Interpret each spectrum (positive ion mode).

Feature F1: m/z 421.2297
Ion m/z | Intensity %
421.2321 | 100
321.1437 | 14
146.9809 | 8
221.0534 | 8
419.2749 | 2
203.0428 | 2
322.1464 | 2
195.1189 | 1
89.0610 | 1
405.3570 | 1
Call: Composition C18H39NaO7P+; not identified further. Estimated probability 1.00. RT = 9.6 min.
Annotated peaks: 421.2321 = C18H39NaO7P+ precursor | 321.1437 = C12H27NaO6P+ | 221.0534 = C6H15NaO5P+ | 203.0428 = C6H13NaO4P+ | 146.9809 = C2H5NaO4P+

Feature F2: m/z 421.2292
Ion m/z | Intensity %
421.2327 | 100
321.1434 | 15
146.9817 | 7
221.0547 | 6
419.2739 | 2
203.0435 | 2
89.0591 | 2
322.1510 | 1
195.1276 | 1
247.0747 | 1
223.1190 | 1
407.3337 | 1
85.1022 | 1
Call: Ion C18H39NaO7P+, likely [M+Na]+ of C18H39O7P; structure open. Estimated probability 0.97. RT = 9.2 min.
Chance of each structure for C18H39O7P [M+Na]+: Tri(butoxyethyl)phosphate, CCCCOCCOP(=O)(OCCOCCCC)OCCOCCCC (0.14) | something else (0.86)
Annotated peaks: 421.2327 = C18H39NaO7P+ precursor | 321.1434 = C12H27NaO6P+ | 221.0547 = C6H15NaO5P+ | 203.0435 = C6H13NaO4P+ | 146.9817 = C2H5NaO4P+ | 89.0591 = C4H9O2+

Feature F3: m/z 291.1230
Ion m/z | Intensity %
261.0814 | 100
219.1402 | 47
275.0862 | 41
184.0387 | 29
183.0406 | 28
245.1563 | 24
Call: Unknown. RT = 8.9 min

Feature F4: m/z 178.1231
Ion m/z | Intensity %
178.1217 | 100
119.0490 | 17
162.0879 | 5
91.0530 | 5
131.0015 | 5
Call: Composition C11H16NO+; not identified further. Estimated probability 1.00. RT = 5.0 min.
Annotated peaks: 178.1217 = C11H16NO+ precursor | 119.0490 = C8H7O+ (C3H9N lost) | 91.0530 = C7H7+ (C4H9NO lost)

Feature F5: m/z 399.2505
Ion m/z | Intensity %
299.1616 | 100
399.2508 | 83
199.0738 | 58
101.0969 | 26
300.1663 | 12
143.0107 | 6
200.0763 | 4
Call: [M+H]+ of Tri(butoxyethyl)phosphate (C18H39O7P); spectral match. CCCCOCCOP(=O)(OCCOCCCC)OCCOCCCC. RT = 8.5 min.
Annotated peaks: 399.2508 = C18H40O7P+ precursor | 299.1616 = C12H28O6P+ | 143.0107 = C2H8O5P+ | 101.0969 = C6H13O+

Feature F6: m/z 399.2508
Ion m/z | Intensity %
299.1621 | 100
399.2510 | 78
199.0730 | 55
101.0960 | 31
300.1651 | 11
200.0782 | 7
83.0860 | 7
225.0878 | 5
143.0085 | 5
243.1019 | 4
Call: Putatively Tri(butoxyethyl)phosphate (C18H39O7P, [M+H]+): CCCCOCCOP(=O)(OCCOCCCC)OCCOCCCC. RT = 7.9 min.
Annotated peaks: 399.2510 = C18H40O7P+ precursor | 299.1621 = C12H28O6P+ | 225.0878 = C8H18O5P+ | 199.0730 = C6H16O5P+ | 101.0960 = C6H13O+ | 83.0860 = C6H11+

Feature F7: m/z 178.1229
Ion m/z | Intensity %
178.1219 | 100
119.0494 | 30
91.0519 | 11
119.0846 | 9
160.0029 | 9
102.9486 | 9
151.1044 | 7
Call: Composition C11H16NO+; not identified further. Estimated probability 0.98. RT = 6.4 min.
Annotated peaks: 178.1219 = C11H16NO+ precursor | 119.0846 = C9H11+ (C2H5NO lost) | 119.0494 = C8H7O+ (C3H9N lost)

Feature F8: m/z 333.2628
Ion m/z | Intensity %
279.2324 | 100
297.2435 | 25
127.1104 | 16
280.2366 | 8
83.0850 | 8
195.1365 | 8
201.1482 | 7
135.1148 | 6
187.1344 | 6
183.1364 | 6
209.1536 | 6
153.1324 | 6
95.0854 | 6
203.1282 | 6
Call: Ion C18H37O5+, likely [M+H]+ of C18H36O5; structure open. Class: Fatty Acyls. Estimated probability 0.96. RT = 4.9 min.
Chance of each structure for C18H36O5 [M+H]+: 10,11,12-trihydroxyoctadecanoic acid, CCCCCCC(O)C(O)C(O)CCCCCCCCC(=O)O (0.09) | 9,11,12-trihydroxyoctadecanoic acid, CCCCCCC(O)C(O)CC(O)CCCCCCCC(=O)O (0.04) | 9,10,12-trihydroxyoctadecanoic acid, CCCCCCC(O)CC(O)C(O)CCCCCCCC(=O)O (0.04) | Isophloionolic acid, O=C(O)CCCCCCCC(O)C(O)CCCCCCCCO (0.03) | something else (0.80)
Annotated peaks: 297.2435 = C18H33O3+ (2 H2O lost) | 279.2324 = C18H31O2+ (3 H2O lost) | 203.1282 = C10H19O4+ | 201.1482 = C11H21O3+ | 183.1364 = C11H19O2+ | 95.0854 = C7H11+ | 83.0850 = C6H11+

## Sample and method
Acquired on: maXis
Study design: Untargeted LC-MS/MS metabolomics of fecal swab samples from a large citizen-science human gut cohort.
Run details: run type: blank
Study: AmericanGut3K dataset
Accession: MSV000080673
